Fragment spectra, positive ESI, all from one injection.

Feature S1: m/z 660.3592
strong (>30%): 81.0342 [C5H5O+] 91.0549 [C7H7+] 105.0704 [C8H9+] 133.1014 [C10H13+] 253.1436 [C14H21O4+] 285.1699 [C15H25O5+] 445.2587 463.2690 [C26H39O7+]
medium (5-30%): 67.0551 [C5H7+] 79.0548 [C6H7+] 81.0706 [C6H9+] 83.0862 [C6H11+] 85.0292 [C4H5O2+] 93.0705 [C7H9+] 95.0498 [C6H7O+] 119.0860 [C9H11+] 161.0964 [C11H13O+] 175.1120 [C12H15O+] 184.0734 [C9H12O4+•] 193.1225 [C12H17O2+] 211.1331 [C12H19O3+] 267.1590 [C15H23O4+]
Assignment: Likely formula C32H50O13 ([M+NH4]+, ion C32H54NO13+). Estimated probability 0.99. Collision energy 27.5.

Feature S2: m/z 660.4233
strong (>30%): 67.0550 [C5H7+] 81.0705 [C6H9+] 95.0861 [C7H11+] 519.4044 [C32H55O5+]
medium (5-30%): 55.0551 [C4H7+] 69.0707 [C5H9+] 79.0549 [C6H7+] 85.0654 [C5H9O+] 91.0548 [C7H7+] 93.0704 [C7H9+] 105.0703 [C8H9+] 109.1016 [C8H13+] 208.1696 [C13H22NO+] 226.1803 [C13H24NO2+] 642.4131 [C34H61NO8P+ loss of H2O]
weak (<5%): 83.0862 [C6H11+] 107.0859 119.0859 [C9H11+] 121.1014 [C9H13+] 123.1169 [C9H15+] 147.1167 [C11H15+] 380.1826
Assignment: Composition C34H63NO9P+; not identified further. Estimated probability 0.92. Collision energy 27.5.

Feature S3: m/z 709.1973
strong (>30%): 83.0498 [C5H7O+] 95.0497 [C6H7O+] 99.0082 [C4H3O3+] 111.0444 [C6H7O2+] 129.0548 [C6H9O3+] 139.0390 [C7H7O3+] 157.0496 [C7H9O4+] 163.0390 [C9H7O3+] 273.0606 [C11H13O8+] 279.0652 [C17H11O4+] 447.1134 [C18H23O13+]
medium (5-30%): 65.0394 [C5H5+] 67.0551 [C5H7+] 69.0343 [C4H5O+] 85.0291 [C4H5O2+] 93.0341 [C6H5O+] 121.0286 [C7H5O2+] 223.0755 [C15H11O2+] 251.0705 [C16H11O3+] 269.0807 [C16H13O4+] 297.0757 [C17H13O5+] 325.0708 [C18H13O6+]
Assignment: Likely formula C32H36O18 ([M+H]+, ion C32H37O18+). Estimated probability 0.96. Collision energy 27.5.
Structure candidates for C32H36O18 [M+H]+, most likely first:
  O=C(OC1CC(O)(C(=O)O)CC(O)C1O)C1C(C(=O)OC2CC(O)(C(=O)O)CC(O)C2O)C(c2ccc(O)c(O)c2)C1c1ccc(O)c(O)c1 (0.20)
  something else (0.80)

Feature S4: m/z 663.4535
strong (>30%): 57.0708 327.0780 [C18H16O4P+] 383.1406 [C22H24O4P+] 439.2033 [C26H32O4P+] 495.2658 [C30H40O4P+] 551.3285 [C34H48O4P+] 607.3909 [C38H56O4P+ loss of C4H8]
medium (5-30%): 91.0549 147.1169 233.0362 251.0467 663.4539 [C42H64O4P+ (precursor)]
weak (<5%): 105.0701 153.0695 307.1090 328.0817 440.2072 496.2678 552.3312
Assignment: Formula C42H63O4P, ion [M+H]+. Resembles Tris(2,4-di-tert-butylphenyl)phosphate (CC(C)(C)c1ccc(OP(=O)(Oc2ccc(C(C)(C)C)cc2C(C)(C)C)Oc2ccc(C(C)(C)C)cc2C(C)(C)C)c(C(C)(C)C)c1) but not peak for peak; possibly an isomer. Belongs to Organic acids and derivatives / Organic phosphoric acids and derivatives. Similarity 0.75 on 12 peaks. Collision energy 27.5.

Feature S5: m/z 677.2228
strong (>30%): 127.0391 [C6H7O3+] 135.0441 [C8H7O2+] 139.0390 [C7H7O3+] 163.0389 [C9H7O3+] 181.0858 [C10H13O3+] 225.1121 [C12H17O4+] 343.1175 [C19H19O6+] 387.1436 [C21H23O7+]
medium (5-30%): 123.0443 [C7H7O2+] 147.0441 [C9H7O2+] 151.0391 [C8H7O3+] 165.0548 [C9H9O3+] 179.0340 [C9H7O4+] 207.1013 [C12H15O3+] 271.0603 [C15H11O5+] 283.0601 [C16H11O5+] 289.0703 [C15H13O6+] 301.0703 [C16H13O6+] 325.1070 [C19H17O5+] 327.0865 [C18H15O6+] 369.1332 [C21H21O6+] 507.1659 [C28H27O9+]
Assignment: Likely formula C36H36O13 ([M+H]+, ion C36H37O13+). Estimated probability 0.94. Collision energy 27.5.

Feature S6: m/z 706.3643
strong (>30%): 81.0341 [C5H5O+] 93.0704 [C7H9+] 163.1118 [C11H15O+] 265.1435 [C15H21O4+] 283.1537 [C15H23O5+] 299.1487 [C15H23O6+] 491.2639 509.2746 [C27H41O9+]
medium (5-30%): 67.0551 [C5H7+] 79.0549 [C6H7+] 81.0705 [C6H9+] 91.0548 [C7H7+] 95.0861 [C7H11+] 105.0703 [C8H9+] 107.0495 [C7H7O+] 119.0859 [C9H11+] 133.1013 [C10H13+] 135.1168 [C10H15+] 145.1013 [C11H13+] 211.1327 [C12H19O3+] 227.1278 [C12H19O4+] 285.1693 [C15H25O5+]
Assignment: Likely formula C33H52O15 ([M+NH4]+, ion C33H56NO15+). Estimated probability 0.95. Collision energy 27.5.

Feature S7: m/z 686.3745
strong (>30%): 79.0549 [C6H7+] 93.0704 [C7H9+] 163.1119 [C11H15O+] 227.1279 [C12H19O4+] 281.1748 [C16H25O4+] 489.2848 [C28H41O7+]
medium (5-30%): 55.0551 [C4H7+] 67.0551 [C5H7+] 81.0705 [C6H9+] 91.0549 [C7H7+] 95.0497 [C6H7O+] 95.0861 [C7H11+] 105.0704 [C8H9+] 107.0859 [C8H11+] 119.0858 [C9H11+] 121.1013 [C9H13+] 135.1169 [C10H15+] 145.1012 [C11H13+] 147.1171 [C11H15+] 171.1169 [C13H15+] 207.1382 [C13H19O2+] 283.1538 [C15H23O5+]
Assignment: Likely formula C34H52O13 ([M+NH4]+, ion C34H56NO13+). Estimated probability 0.90. Collision energy 27.5.

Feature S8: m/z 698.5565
strong (>30%): 262.2531 [C18H32N+]
medium (5-30%): 67.0551 [C5H7+] 69.0707 [C5H9+] 79.0549 [C6H7+] 81.0704 [C6H9+] 82.0658 [C5H8N+] 91.0549 [C7H7+] 93.0707 [C7H9+] 94.0657 [C6H8N+] 95.0861 [C7H11+] 280.2633 [C18H34NO+] 500.4841 [C34H62NO+] 518.4937 [C34H64NO2+] 680.5448
weak (<5%): 55.0551 [C4H7+] 57.0708 [C4H9+] 80.0505 95.0736 105.0703 108.0814 [C7H10N+] 250.2534 [C17H32N+] 263.2576
Assignment: Likely formula C40H75NO8 ([M+H]+, ion C40H76NO8+). Class: Sphingolipids. Estimated probability 0.98. Collision energy 27.5.

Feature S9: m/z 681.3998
strong (>30%): 67.0551 [C5H7+] 79.0550 [C6H7+] 81.0706 [C6H9+] 91.0548 [C7H7+] 93.0704 [C7H9+] 95.0861 [C7H11+] 175.0391 [C10H7O3+] 176.0470 [C10H8O3+•] 177.0548 [C10H9O3+] 189.0549 [C11H9O3+] 191.0703 [C11H11O3+] 201.0546 [C12H9O3+] 301.1434 [C18H21O4+] 329.1384 [C19H21O5+] 331.1537 [C19H23O5+] 663.3893 [C40H55O8+ loss of H2O] 681.4004 [C40H57O9+ (precursor)]
medium (5-30%): 105.0703 [C8H9+] 119.0859 [C9H11+] 283.1330 [C18H19O3+] 317.1384 [C18H21O5+] 589.3532 [C37H49O6+ loss of C3H8O3]
Assignment: Ion formula probably C40H57O9+. Estimated probability 0.63. Collision energy 27.5.

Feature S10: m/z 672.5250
strong (>30%): 57.0708 [C4H9+] 59.0500 [C3H7O+] 71.0863 [C5H11+] 85.1018 [C6H13+] 89.0603 [C4H9O2+]
medium (5-30%): 99.1173 [C7H15+] 117.0912 [C6H13O2+] 133.0860 [C6H13O3+] 155.1796 [C11H23+] 177.1123 [C8H17O4+] 213.2213 [C14H29O+] 271.2631 [C17H35O2+] 327.2013 [C14H31O8+]
weak (<5%): 55.0549 81.0703 83.0862 87.0446 [C4H7O2+] 97.1014 101.0965 113.1329 672.5190 [C34H74NO11+ (precursor)]
Assignment: Likely formula C34H70O11 ([M+NH4]+, ion C34H74NO11+). Class: Organooxygen compounds. Estimated probability 0.95. Collision energy 27.5.
Structure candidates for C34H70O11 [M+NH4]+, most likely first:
  CCCCCCCCCCOCC(C)OCC(C)OCC(C)OCC(C)OCCOCCOCCOCCOCCOCCO (in silico) (0.15)
  something else (0.85)

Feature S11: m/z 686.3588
strong (>30%): 85.0291 [C4H5O2+] 121.1014 [C9H13+] 177.1639 [C13H21+] 213.1850 [C13H25O2+]
medium (5-30%): 69.0343 [C4H5O+] 69.0707 [C5H9+] 73.0292 [C3H5O2+] 81.0706 [C6H9+] 83.0862 [C6H11+] 93.0705 [C7H9+] 95.0861 [C7H11+] 97.0290 [C5H5O2+] 99.0809 [C6H11O+] 107.0860 [C8H11+] 115.0393 [C5H7O3+] 127.0392 [C6H7O3+] 133.0498 [C5H9O4+] 135.1168 [C10H15+] 145.0496 [C6H9O4+] 163.0601 [C6H11O5+] 195.1745 [C13H23O+] 259.0820 [C11H15O7+]
Assignment: Likely formula C30H52O16 ([M+NH4]+, ion C30H56NO16+). Estimated probability 0.96. Collision energy 27.5.

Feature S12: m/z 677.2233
strong (>30%): 123.0443 [C7H7O2+] 127.0392 [C6H7O3+] 135.0441 [C8H7O2+] 139.0390 [C7H7O3+] 163.0390 [C9H7O3+] 181.0859 [C10H13O3+] 225.1122 [C12H17O4+] 343.1176 [C19H19O6+] 387.1438 [C21H23O7+]
medium (5-30%): 147.0441 [C9H7O2+] 151.0392 [C8H7O3+] 165.0548 [C9H9O3+] 177.0544 [C10H9O3+] 179.0340 [C9H7O4+] 207.1016 [C12H15O3+] 283.0605 [C16H11O5+] 289.0703 [C15H13O6+] 301.0714 [C16H13O6+] 325.1066 [C19H17O5+] 327.0864 [C18H15O6+] 369.1332 [C21H21O6+] 507.1655 [C28H27O9+]
Assignment: Likely formula C36H36O13 ([M+H]+, ion C36H37O13+). Estimated probability 0.93. Collision energy 27.5.

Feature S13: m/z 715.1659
strong (>30%): 283.0602 [C16H11O5+] 295.0601 [C17H11O5+] 325.0707 [C18H13O6+] 349.0706 [C20H13O6+]
medium (5-30%): 119.0494 [C8H7O+] 121.0287 [C7H5O2+] 165.0183 [C8H5O4+] 177.0182 [C9H5O4+] 195.0291 [C9H7O5+] 203.0340 [C11H7O4+] 217.0495 [C12H9O4+] 271.0601 [C15H11O5+] 296.0657 307.0601 [C18H11O5+] 321.0758 [C19H13O5+] 335.0913 [C20H15O5+] 361.0707 [C21H13O6+] 373.0712 [C22H13O6+] 379.0814 [C21H15O7+] 391.0815 [C22H15O7+] 409.0919 [C22H17O8+] 427.1029 [C22H19O9+]
Assignment: Likely formula C37H30O15 ([M+H]+, ion C37H31O15+). Class: Flavonoids. Estimated probability 0.92. Collision energy 27.5.

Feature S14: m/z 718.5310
strong (>30%): 57.0708 [C4H9+] 71.0863 [C5H11+] 85.1019 [C6H13+] 89.0603 [C4H9O2+] 133.0861 [C6H13O3+] 177.1123 [C8H17O4+]
medium (5-30%): 59.0500 [C3H7O+] 87.0447 [C4H7O2+] 103.0759 [C5H11O2+] 131.0703 [C6H11O3+] 184.0735 [C9H12O4+•] 221.1385 [C10H21O5+] 503.3050
weak (<5%): 73.0657 [C4H9O+] 86.0971 99.1172 [C7H15+] 117.0915 [C6H13O2+] 124.9999 141.1639 175.0968 [C8H15O4+] 199.2056 [C13H27O+] 243.2330
Assignment: Likely formula C35H72O13 ([M+NH4]+, ion C35H76NO13+). Estimated probability 0.97. Collision energy 27.5.
Structure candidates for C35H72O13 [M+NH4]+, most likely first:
  CCCCCCCCCCCOCCOCCOCCOCCOCCOCCOCCOCCOCCOCCOCCOCCO (0.48)
  something else (0.52)

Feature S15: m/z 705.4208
strong (>30%): 67.0551 [C5H7+] 79.0550 [C6H7+] 81.0706 [C6H9+] 91.0548 [C7H7+] 93.0705 [C7H9+] 105.0703 [C8H9+] 107.0859 [C8H11+] 121.1016 [C9H13+] 525.3579 [C33H49O5+] 543.3685 [C33H51O6+] 705.4205 [C39H61O11+ (precursor)]
medium (5-30%): 55.0551 [C4H7+] 61.0293 [C2H5O2+] 85.0290 [C4H5O2+] 95.0861 [C7H11+] 97.0289 [C5H5O2+] 117.0702 [C9H9+] 119.0860 [C9H11+] 131.0857 [C10H11+] 133.1014 [C10H13+] 145.1014 [C11H13+] 157.1012 [C12H13+]
Assignment: Composition C39H61O11+; not identified further. Estimated probability 0.96. Collision energy 27.5.

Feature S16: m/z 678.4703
strong (>30%): 184.0734 [C5H15NO4P+]
medium (5-30%): 60.0816 [C3H10N+] 86.0971 [C5H12N+] 125.0001 [C2H6O4P+] 678.4717 [C35H69NO9P+ (precursor)]
weak (<5%): 71.0737 98.9846
Assignment: Composition C35H69NO9P+; not identified further. Class: Glycerophospholipids. Estimated probability 0.98. Collision energy 27.5.

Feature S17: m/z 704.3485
strong (>30%): 93.0704 [C7H9+] 135.1169 [C10H15+] 163.1118 [C11H15O+] 227.1278 [C12H19O4+] 283.1539 [C15H23O5+] 299.1489 [C15H23O6+] 507.2590 [C27H39O9+]
medium (5-30%): 55.0551 [C4H7+] 67.0550 [C5H7+] 79.0549 [C6H7+] 81.0705 [C6H9+] 83.0862 [C6H11+] 91.0548 [C7H7+] 95.0861 [C7H11+] 99.0081 [C4H3O3+] 105.0703 [C8H9+] 107.0496 [C7H7O+] 107.0860 [C8H11+] 119.0857 [C9H11+] 133.1013 [C10H13+] 145.1012 [C11H13+] 161.0962 [C11H13O+]
Assignment: Likely formula C33H50O15 ([M+NH4]+, ion C33H54NO15+). Estimated probability 0.96. Collision energy 27.5.

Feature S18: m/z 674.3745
strong (>30%): 67.0551 [C5H7+] 81.0706 [C6H9+] 93.0705 [C7H9+] 135.1170 [C10H15+] 163.1118 [C11H15O+] 227.1279 [C12H19O4+] 269.1749 [C15H25O4+] 477.2850 [C27H41O7+]
medium (5-30%): 57.0344 [C3H5O+] 69.0707 [C5H9+] 79.0550 [C6H7+] 83.0863 [C6H11+] 91.0548 [C7H7+] 95.0860 [C7H11+] 105.0703 [C8H9+] 107.0860 [C8H11+] 117.0702 [C9H9+] 121.1015 [C9H13+] 133.1014 [C10H13+] 145.1013 [C11H13+] 149.1326 [C11H17+] 283.1541 [C15H23O5+]
Assignment: Likely formula C33H52O13 ([M+NH4]+, ion C33H56NO13+). Estimated probability 0.95. Collision energy 27.5.

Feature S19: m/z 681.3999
strong (>30%): 67.0551 [C5H7+] 79.0549 [C6H7+] 81.0705 [C6H9+] 91.0548 [C7H7+] 93.0704 [C7H9+] 95.0861 [C7H11+] 105.0704 [C8H9+] 175.0392 [C10H7O3+] 176.0468 [C10H8O3+•] 177.0547 [C10H9O3+] 189.0547 [C11H9O3+] 301.1436 [C18H21O4+] 329.1382 [C19H21O5+] 331.1542 [C19H23O5+] 589.3517 [C37H49O6+ loss of C3H8O3] 663.3892 [C40H55O8+ loss of H2O] 681.3997 [C40H57O9+ (precursor)]
medium (5-30%): 107.0859 [C8H11+] 119.0859 [C9H11+] 191.0704 [C11H11O3+] 201.0547 [C12H9O3+] 283.1329 [C18H19O3+]
Assignment: Ion formula probably C40H57O9+. Estimated probability 0.63. Collision energy 27.5.

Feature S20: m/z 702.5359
strong (>30%): 57.0708 [C4H9+] 71.0863 [C5H11+] 85.1018 [C6H13+] 89.0603 [C4H9O2+] 133.0860 [C6H13O3+]
medium (5-30%): 59.0500 [C3H7O+] 87.0447 [C4H7O2+] 99.1173 [C7H15+] 117.0913 [C6H13O2+] 155.1792 [C11H23+] 177.1122 [C8H17O4+] 184.0733 [C9H12O4+•] 213.2212 [C14H29O+] 271.2625 415.2540 [C18H39O10+]
weak (<5%): 86.0971 97.1019 113.1329 [C8H17+] 125.0002 131.0708 221.1378 702.5397 [C35H76NO12+ (precursor)]
Assignment: Likely formula C35H72O12 ([M+NH4]+, ion C35H76NO12+). Estimated probability 0.93. Collision energy 27.5.
Structure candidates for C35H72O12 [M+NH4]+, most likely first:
  CCCCCCCCCCCCCOCCOCCOCCOCCOCCOCCOCCOCCOCCOCCOCCO (0.30)
  CC(C)CCCCCCCCCCOCCOCCOCCOCCOCCOCCOCCOCCOCCOCCOCCO (0.08)
  something else (0.62)

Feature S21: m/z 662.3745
strong (>30%): 67.0551 [C5H7+] 79.0549 [C6H7+] 81.0342 [C5H5O+] 81.0706 [C6H9+] 91.0548 [C7H7+] 93.0705 [C7H9+] 135.1169 [C10H15+] 211.1331 [C12H19O3+] 255.1594 [C14H23O4+] 447.2745 465.2852 [C26H41O7+]
medium (5-30%): 57.0343 [C3H5O+] 85.0291 [C4H5O2+] 95.0497 [C6H7O+] 105.0704 [C8H9+] 107.0859 [C8H11+] 119.0860 [C9H11+] 133.1014 [C10H13+] 184.0735 [C9H12O4+•] 193.1224 [C12H17O2+] 267.1588 [C15H23O4+] 285.1703 [C15H25O5+]
Assignment: Likely formula C32H52O13 ([M+NH4]+, ion C32H56NO13+). Estimated probability 0.93. Collision energy 27.5.

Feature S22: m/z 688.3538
strong (>30%): 93.0705 [C7H9+] 95.0861 [C7H11+] 135.1170 [C10H15+] 145.1013 [C11H13+] 163.1118 [C11H15O+] 227.1279 [C12H19O4+] 283.1540 [C15H23O5+] 491.2640 [C27H39O8+]
medium (5-30%): 55.0551 [C4H7+] 67.0551 [C5H7+] 79.0549 [C6H7+] 81.0706 [C6H9+] 83.0862 [C6H11+] 91.0549 [C7H7+] 95.0497 [C6H7O+] 107.0495 [C7H7O+] 107.0860 [C8H11+] 117.0702 [C9H9+] 119.0858 [C9H11+] 121.1015 [C9H13+] 181.1223 [C11H17O2+] 184.0734 [C9H12O4+•]
Assignment: Likely formula C33H50O14 ([M+NH4]+, ion C33H54NO14+). Estimated probability 0.92. Collision energy 27.5.

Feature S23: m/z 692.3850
strong (>30%): 81.0706 [C6H9+] 147.1170 [C11H15+] 267.1593 [C15H23O4+] 285.1698 [C15H25O5+] 495.2951 [C27H43O8+]
medium (5-30%): 55.0551 [C4H7+] 57.0344 [C3H5O+] 67.0551 [C5H7+] 69.0707 [C5H9+] 79.0550 [C6H7+] 83.0863 [C6H11+] 91.0549 [C7H7+] 93.0706 [C7H9+] 95.0861 [C7H11+] 105.0704 [C8H9+] 107.0861 [C8H11+] 119.0859 [C9H11+] 121.1015 [C9H13+] 123.1171 [C9H15+] 165.1275 [C11H17O+] 229.1443 [C12H21O4+] 477.2855
Assignment: Likely formula C33H54O14 ([M+NH4]+, ion C33H58NO14+). Estimated probability 0.98. Collision energy 27.5.

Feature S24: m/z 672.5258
strong (>30%): 57.0708 [C4H9+] 59.0500 [C3H7O+] 71.0863 [C5H11+] 85.1019 [C6H13+] 89.0603 [C4H9O2+]
medium (5-30%): 99.1172 [C7H15+] 117.0913 [C6H13O2+] 133.0861 [C6H13O3+] 141.1638 [C10H21+] 177.1122 [C8H17O4+] 199.2058 [C13H27O+] 257.2479 [C16H33O2+] 283.1753 [C12H27O7+]
weak (<5%): 55.0550 57.0343 67.0550 69.0707 81.0707 [C6H9+] 83.0861 87.0447 [C4H7O2+] 101.0965 103.0758
Assignment: Likely formula C34H70O11 ([M+NH4]+, ion C34H74NO11+). Class: Organooxygen compounds. Estimated probability 0.97. Collision energy 27.5.
Structure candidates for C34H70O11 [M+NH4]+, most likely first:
  CCCCCCCCCCOCC(C)OCC(C)OCC(C)OCC(C)OCCOCCOCCOCCOCCOCCO (in silico) (0.15)
  something else (0.85)

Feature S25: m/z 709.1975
strong (>30%): 67.0551 [C5H7+] 69.0343 [C4H5O+] 83.0499 [C5H7O+] 95.0498 [C6H7O+] 99.0083 [C4H3O3+] 111.0445 [C6H7O2+] 129.0548 [C6H9O3+] 139.0390 [C7H7O3+] 273.0607 [C11H13O8+] 279.0656 [C17H11O4+] 297.0760 [C17H13O5+] 325.0707 [C18H13O6+] 447.1145 [C18H23O13+]
medium (5-30%): 85.0291 [C4H5O2+] 93.0341 [C6H5O+] 123.0442 [C7H7O2+] 144.0807 157.0498 [C7H9O4+] 163.0393 [C9H7O3+] 205.0654 [C15H9O+] 251.0712 [C16H11O3+] 499.1252 [C25H23O11+]
Assignment: Likely formula C32H36O18 ([M+H]+, ion C32H37O18+). Estimated probability 0.95. Collision energy 27.5.
Structure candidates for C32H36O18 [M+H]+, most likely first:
  O=C(OC1CC(O)(C(=O)O)CC(O)C1O)C1C(C(=O)OC2CC(O)(C(=O)O)CC(O)C2O)C(c2ccc(O)c(O)c2)C1c1ccc(O)c(O)c1 (0.20)
  something else (0.80)

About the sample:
Species named by the depositors: Tamarindus indica
Instrument: Q Exactive
Title: Reference metabolome of Tamarindus indica, several tissues, redundant spectra removed
